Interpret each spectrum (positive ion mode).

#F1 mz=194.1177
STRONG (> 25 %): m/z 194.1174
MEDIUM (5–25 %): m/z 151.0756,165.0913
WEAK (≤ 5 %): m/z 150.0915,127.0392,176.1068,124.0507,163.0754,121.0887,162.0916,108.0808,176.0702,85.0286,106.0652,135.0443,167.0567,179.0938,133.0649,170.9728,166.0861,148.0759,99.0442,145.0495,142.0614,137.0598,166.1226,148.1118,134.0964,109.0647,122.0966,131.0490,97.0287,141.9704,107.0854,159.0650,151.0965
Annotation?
Ion formula C11H16NO2+; adduct and structure open. Class: Tetrahydroisoquinolines. (p = 1.00). It comes off at 64 s.
Peak formulas, by exact mass: 85.0286 C4H5O2+; 97.0287 C5H5O2+ loss of C6H11N; 99.0442 C5H7O2+ loss of C6H9N; 106.0652 C7H8N+ loss of C4H8O2; 107.0854 C8H11+ loss of C3H5NO2; 108.0808 C7H10N+ loss of C4H6O2; 109.0647 C7H9O+ loss of C4H7NO; 121.0887 C8H11N+•; 122.0966 C8H12N+ loss of C3H4O2; 131.0490 C9H7O+ loss of C2H9NO; 133.0649 C9H9O+ loss of C2H7NO; 134.0964 C9H12N+ loss of C2H4O2; 135.0443 C8H7O2+ loss of C3H9N; 137.0598 C8H9O2+ loss of C3H7N; 148.0759 C9H10NO+ loss of C2H6O; 148.1118 C10H14N+ loss of CH2O2; 150.0915 C9H12NO+ loss of C2H4O; 151.0756 C9H11O2+ loss of C2H5N; 162.0916 C10H12NO+ loss of CH4O; 163.0754 C10H11O2+ loss of CH5N; 165.0913 C10H13O2+ loss of CH3N; 166.0861 C9H12NO2+ loss of C2H4; 166.1226 C10H16NO+ loss of CO; 176.1068 C11H14NO+ loss of H2O; 194.1174 precursor

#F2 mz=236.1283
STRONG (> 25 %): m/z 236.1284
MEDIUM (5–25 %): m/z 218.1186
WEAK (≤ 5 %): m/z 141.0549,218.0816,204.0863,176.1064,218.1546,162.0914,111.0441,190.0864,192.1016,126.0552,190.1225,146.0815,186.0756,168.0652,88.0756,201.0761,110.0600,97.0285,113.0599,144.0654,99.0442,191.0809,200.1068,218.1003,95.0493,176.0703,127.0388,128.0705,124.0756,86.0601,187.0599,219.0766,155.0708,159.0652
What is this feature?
Ion formula C13H18NO3+; adduct and structure open. (p = 0.97). It comes off at 65 s.
Peak formulas, by exact mass: 86.0601 C4H8NO+; 88.0756 C4H10NO+; 95.0493 C6H7O+; 97.0285 C5H5O2+; 99.0442 C5H7O2+; 110.0600 C6H8NO+; 111.0441 C6H7O2+; 113.0599 C6H9O2+; 124.0756 C7H10NO+; 126.0552 C6H8NO2+; 127.0388 C6H7O3+; 128.0705 C6H10NO2+; 141.0549 C7H9O3+ loss of C6H9N; 144.0654 C6H10NO3+ loss of C7H8; 146.0815 C6H12NO3+ loss of C7H6; 155.0708 C8H11O3+ loss of C5H7N; 162.0914 C10H12NO+ loss of C3H6O2; 168.0652 C8H10NO3+ loss of C5H8; 176.0703 C10H10NO2+ loss of C3H8O; 176.1064 C11H14NO+ loss of C2H4O2; 190.0864 C11H12NO2+ loss of C2H6O; 190.1225 C12H16NO+ loss of CH2O2; 192.1016 C11H14NO2+ loss of C2H4O; 200.1068 C13H14NO+ loss of 2 H2O; 218.1186 C13H16NO2+ loss of H2O; 236.1284 precursor

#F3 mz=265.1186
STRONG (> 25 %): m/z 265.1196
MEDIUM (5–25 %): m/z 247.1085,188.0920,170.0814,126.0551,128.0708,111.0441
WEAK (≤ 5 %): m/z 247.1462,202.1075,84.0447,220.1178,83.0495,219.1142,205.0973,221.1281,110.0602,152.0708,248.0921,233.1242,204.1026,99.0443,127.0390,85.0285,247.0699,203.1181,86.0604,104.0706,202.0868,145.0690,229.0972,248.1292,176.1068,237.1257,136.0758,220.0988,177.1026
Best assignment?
Ion formula C13H17N2O4+; adduct and structure open. (p = 0.99). It comes off at 66 s.
Peak formulas, by exact mass: 83.0495 C5H7O+; 84.0447 C4H6NO+; 85.0285 C4H5O2+; 86.0604 C4H8NO+; 99.0443 C5H7O2+; 104.0706 C4H10NO2+; 110.0602 C6H8NO+; 111.0441 C6H7O2+; 126.0551 C6H8NO2+; 127.0390 C6H7O3+; 128.0708 C6H10NO2+; 136.0758 C8H10NO+; 152.0708 C8H10NO2+; 170.0814 C8H12NO3+ loss of C5H5NO; 176.1068 C11H14NO+ loss of C2H3NO3; 177.1026 C10H13N2O+ loss of C3H4O3; 188.0920 C8H14NO4+ loss of C5H3N; 202.0868 C12H12NO2+ loss of CH5NO2; 203.1181 C12H15N2O+ loss of CH2O3; 204.1026 C12H14NO2+ loss of CH3NO2; 205.0973 C11H13N2O2+ loss of C2H4O2; 221.1281 C12H17N2O2+ loss of CO2; 229.0972 C13H13N2O2+ loss of 2 H2O; 247.1085 C13H15N2O3+ loss of H2O; 248.0921 C13H14NO4+ loss of NH3; 265.1196 precursor

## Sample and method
Source given for the study: Ocean Environmental Samples
Mass spectrometer: Q Exactive
Sample: method: Q Exactive
Data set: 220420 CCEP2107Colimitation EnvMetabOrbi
